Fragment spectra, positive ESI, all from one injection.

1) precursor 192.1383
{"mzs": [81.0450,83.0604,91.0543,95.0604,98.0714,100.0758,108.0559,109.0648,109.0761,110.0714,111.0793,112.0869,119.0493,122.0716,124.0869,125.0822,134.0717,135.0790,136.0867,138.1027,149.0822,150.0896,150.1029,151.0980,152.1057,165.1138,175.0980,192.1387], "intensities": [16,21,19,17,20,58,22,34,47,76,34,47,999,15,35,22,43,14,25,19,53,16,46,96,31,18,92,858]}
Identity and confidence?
The ion is C12H18NO+. Likely class: Benzene and substituted derivatives. Confidence 1.00. It comes off at 11.7 min.
Peak assignments: 192.1387: C12H18NO+ (precursor) | 119.0493: C8H7O+ (loss of C4H11N) | 100.0758: C5H10NO+ (loss of C7H8)

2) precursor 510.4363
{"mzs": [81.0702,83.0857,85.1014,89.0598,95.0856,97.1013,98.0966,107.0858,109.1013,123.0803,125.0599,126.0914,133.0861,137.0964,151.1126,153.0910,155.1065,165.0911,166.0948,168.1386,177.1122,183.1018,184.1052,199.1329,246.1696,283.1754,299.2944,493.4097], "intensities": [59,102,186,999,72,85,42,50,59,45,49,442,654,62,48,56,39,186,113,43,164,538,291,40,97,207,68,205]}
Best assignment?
The ion is C27H60NO7+. Confidence 0.98. It comes off at 11.7 min.
Peak assignments: 493.4097: C27H57O7+ (loss of NH3) | 283.1754: C12H27O7+ | 246.1696: C12H24NO4+ | 199.1329: C11H19O3+ | 183.1018: C10H15O3+ | 168.1386: C10H18NO+ | 165.0911: C10H13O2+ | 153.0910: C9H13O2+ | 151.1126: C10H15O+ | 137.0964: C9H13O+ | 125.0599: C7H9O2+ | 109.1013: C8H13+ | 107.0858: C8H11+ | 97.1013: C7H13+ | 95.0856: C7H11+ | 85.1014: C6H13+ | 83.0857: C6H11+ | 81.0702: C6H9+

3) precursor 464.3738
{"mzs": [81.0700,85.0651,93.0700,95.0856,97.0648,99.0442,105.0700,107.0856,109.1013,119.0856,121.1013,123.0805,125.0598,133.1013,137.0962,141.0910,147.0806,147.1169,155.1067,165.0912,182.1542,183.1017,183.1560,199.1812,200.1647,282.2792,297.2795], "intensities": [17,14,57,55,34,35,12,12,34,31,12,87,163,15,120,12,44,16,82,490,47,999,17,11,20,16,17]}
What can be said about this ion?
The ion is C28H50NO4+. Confidence 0.91. It comes off at 11.7 min.
Peak assignments: 183.1017: C10H15O3+ | 182.1542: C11H20NO+ | 165.0912: C10H13O2+ | 155.1067: C9H15O2+ | 147.0806: C10H11O+ | 137.0962: C9H13O+ | 125.0598: C7H9O2+ | 95.0856: C7H11+ | 93.0700: C7H9+

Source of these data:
Source given for the study: environmental samples
Acquired on: Q Exactive
Study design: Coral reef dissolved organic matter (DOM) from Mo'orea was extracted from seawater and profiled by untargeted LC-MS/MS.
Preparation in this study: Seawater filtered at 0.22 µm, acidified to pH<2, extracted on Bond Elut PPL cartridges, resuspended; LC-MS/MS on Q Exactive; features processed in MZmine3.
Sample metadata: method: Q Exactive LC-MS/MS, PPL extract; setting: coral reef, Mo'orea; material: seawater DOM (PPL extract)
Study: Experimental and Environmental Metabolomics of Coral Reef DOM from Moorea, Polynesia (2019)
